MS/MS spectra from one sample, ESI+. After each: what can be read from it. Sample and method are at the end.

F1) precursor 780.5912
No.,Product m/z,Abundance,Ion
1,93.070,5,C7H9+
2,95.086,10,C7H11+
3,107.086,4,
4,109.102,7,C8H13+
5,119.086,3,
6,121.102,5,C9H13+
7,135.117,5,C10H15+
8,184.074,4,C5H15NO4P+
9,266.287,4,
10,292.301,8,C20H38N+
11,364.262,4,C18H39NO4P+
12,389.306,20,C25H41O3+
13,390.278,19,C20H41NO4P+
14,391.322,100,C25H43O3+
15,417.338,36,C27H45O3+
16,639.575,9,
-> Likely formula C45H82NO7P ([M+H]+, ion C45H83NO7P+). (p = 0.97). tR 1372 s.

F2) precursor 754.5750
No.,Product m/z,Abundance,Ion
1,93.070,8,C7H9+
2,95.086,7,C7H11+
3,97.065,3,
4,107.086,7,C8H11+
5,109.101,5,C8H13+
6,119.086,4,
7,121.101,9,C9H13+
8,129.055,10,C6H9O3+
9,131.086,4,
10,135.117,6,C10H15+
11,145.102,3,
12,159.117,5,C12H15+
13,205.196,13,C15H25+
14,271.243,16,C20H31+
15,289.254,3,
16,294.317,19,C20H40N+
17,363.291,100,C23H39O3+
18,392.294,29,C20H43NO4P+
-> Composition C43H81NO7P+; not identified further. Likely class: Glycerophospholipids. (p = 1.00). tR 1385 s.

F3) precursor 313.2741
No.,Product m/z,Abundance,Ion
1,95.086,27,C7H11+
2,97.101,9,C7H13+
3,99.117,1,
4,101.060,1,
5,103.076,5,C5H11O2+
6,109.101,18,C8H13+
7,111.117,3,C8H15+
8,117.092,2,C6H13O2+
9,123.117,9,C9H15+
10,125.097,1,
11,137.133,3,C10H17+
12,149.133,1,
13,151.148,1,C11H19+
14,153.128,1,C10H17O+
15,221.227,2,C16H29+ (loss of C3H8O3)
16,239.238,5,C16H31O+ (loss of C3H6O2)
17,257.248,21,C16H33O2+ (loss of C3H4O)
18,313.275,100,precursor
-> Composition C19H37O3+; not identified further. Likely class: Glycerolipids. (p = 1.00). tR 1414 s.

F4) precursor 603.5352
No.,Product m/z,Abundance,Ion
1,93.070,9,C7H9+
2,95.086,52,C7H11+
3,97.101,34,C7H13+
4,107.086,9,C8H11+
5,109.101,36,C8H13+
6,111.117,17,C8H15+
7,121.101,34,C9H13+
8,123.117,15,C9H15+
9,135.117,35,C10H15+
10,137.133,7,C10H17+
11,149.133,18,C11H17+
12,151.148,7,C11H19+
13,163.149,8,C12H19+
14,165.164,6,C12H21+
15,247.242,18,C18H31+
16,264.269,7,
17,265.253,33,C18H33O+
18,603.536,100,precursor
-> Likely formula C39H72O5 ([M+H-H2O]+, ion C39H71O4+). Likely class: Glycerolipids. (p = 0.96). tR 1420 s.

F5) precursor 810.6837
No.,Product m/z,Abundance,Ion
1,146.982,17,
2,184.074,39,
3,252.268,9,C17H34N+
4,262.254,17,C18H32N+
5,263.256,14,
6,264.270,77,C18H34N+
7,282.280,9,C18H36NO+
8,391.000,5,
9,504.435,4,
10,626.585,12,
11,627.589,100,
12,630.608,8,
13,630.768,4,
14,648.635,4,
15,691.002,4,
16,704.102,6,
17,751.580,57,
18,798.157,5,
-> HexCer 18:1;O2/24:1, C48H91NO8, [M+H]+; hexosylceramide by its class-specific fragments. Double-bond positions are not determined. tR 1426 s.

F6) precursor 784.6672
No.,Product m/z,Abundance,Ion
1,93.069,5,C7H9+
2,95.085,9,C7H11+
3,109.101,5,C8H13+
4,121.101,3,
5,184.073,11,
6,252.269,3,
7,264.269,37,C18H34N+
8,282.279,6,C18H36NO+
9,294.316,6,C20H40N+
10,295.318,7,
11,364.294,4,
12,391.321,60,C25H43O3+
13,392.326,100,
14,393.331,58,
15,394.302,3,
16,643.597,8,
-> Level 3: HexCer 18:1;O2/22:0 | C46H89NO8 | [M+H]+. Double-bond positions are not determined. tR 1430 s.

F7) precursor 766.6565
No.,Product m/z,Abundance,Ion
1,252.270,12,C17H34N+
2,264.269,100,C18H34N+
3,282.280,12,C18H36NO+
4,586.594,3,
5,588.610,5,C40H78NO+
6,604.605,4,
-> Likely formula C46H89NO8 ([M+H-H2O]+, ion C46H88NO7+). Likely class: Sphingolipids. (p = 0.99). tR 1431 s.

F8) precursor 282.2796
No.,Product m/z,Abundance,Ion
1,95.086,3,C7H11+
2,97.101,5,C7H13+
3,100.076,2,C5H10NO+
4,109.101,3,C8H13+
5,111.117,3,C8H15+
6,114.092,4,C6H12NO+
7,121.101,2,C9H13+
8,123.117,2,C9H15+
9,128.107,4,C7H14NO+
10,135.117,3,C10H15+
11,139.112,2,C9H15O+
12,142.123,2,C8H16NO+
13,149.133,3,C11H17+
14,163.149,2,
15,177.164,2,
16,247.243,12,C18H31+ (loss of H2O + NH3)
17,265.253,11,C18H33O+ (loss of NH3)
18,282.280,100,precursor
-> Lipid FA 18:1 amide (C18H35NO, [M+H]+), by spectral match. The chain is known only by its carbons and double bonds. Class: fatty acid amide. tR 1431 s.

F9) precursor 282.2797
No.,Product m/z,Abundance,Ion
1,95.086,5,C7H11+
2,97.101,11,C7H13+
3,100.076,5,C5H10NO+
4,109.101,5,C8H13+
5,111.081,4,C7H11O+
6,111.117,7,C8H15+
7,114.092,8,C6H12NO+
8,121.101,5,C9H13+
9,123.117,3,C9H15+
10,125.096,3,C8H13O+
11,128.107,6,C7H14NO+
12,135.117,7,C10H15+
13,142.123,4,C8H16NO+
14,149.133,6,C11H17+
15,163.149,5,
16,247.243,17,C18H31+ (loss of H2O + NH3)
17,265.253,16,C18H33O+ (loss of NH3)
18,282.280,100,precursor
-> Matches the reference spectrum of FA 18:1 amide: C18H35NO, ion [M+H]+. tR 1440 s.

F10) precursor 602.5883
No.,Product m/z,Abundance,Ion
1,250.254,13,C17H32N+
2,262.254,100,C18H32N+
3,264.270,7,C18H34N+
4,280.264,20,C18H34NO+
-> Composition C40H76NO2+; not identified further. Likely class: Fatty Acyls. (p = 1.00). tR 1441 s.

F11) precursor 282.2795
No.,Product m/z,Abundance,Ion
1,95.086,6,C7H11+
2,97.101,12,C7H13+
3,100.076,5,C5H10NO+
4,109.101,5,C8H13+
5,111.081,4,C7H11O+
6,111.117,9,C8H15+
7,114.092,8,C6H12NO+
8,121.101,6,C9H13+
9,128.107,6,C7H14NO+
10,135.117,6,C10H15+
11,139.112,4,C9H15O+
12,142.123,4,C8H16NO+
13,149.133,7,C11H17+
14,156.139,4,C9H18NO+
15,163.148,4,
16,247.243,20,C18H31+ (loss of H2O + NH3)
17,265.253,16,C18H33O+ (loss of NH3)
18,282.280,100,precursor
-> C18H35NO, seen as [M+H]+: FA 18:1 amide. Belongs to fatty acid amide. tR 1451 s.

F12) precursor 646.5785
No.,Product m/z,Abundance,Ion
1,131.086,13,C10H11+
2,250.254,11,C17H32N+
3,252.269,14,C17H34N+
4,262.254,100,C18H32N+
5,264.270,25,C18H34N+
6,280.264,22,C18H34NO+
7,282.279,5,C18H36NO+
8,284.266,5,
9,303.817,6,
10,508.276,5,
11,558.139,5,
12,591.986,5,
13,611.744,8,
14,628.606,5,
15,631.330,6,
-> [M+H]+ of Cer 41:4;O3, C41H75NO4. (p = 0.90). tR 1464 s.

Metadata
Source: Homo sapiens
Mass spectrometer: LTQ Orbitrap Velos
Run details: strain: HEK293T-ACE2; treatment: SARS-CoV-2 infection (USA-WA1/2020); material: cells
Data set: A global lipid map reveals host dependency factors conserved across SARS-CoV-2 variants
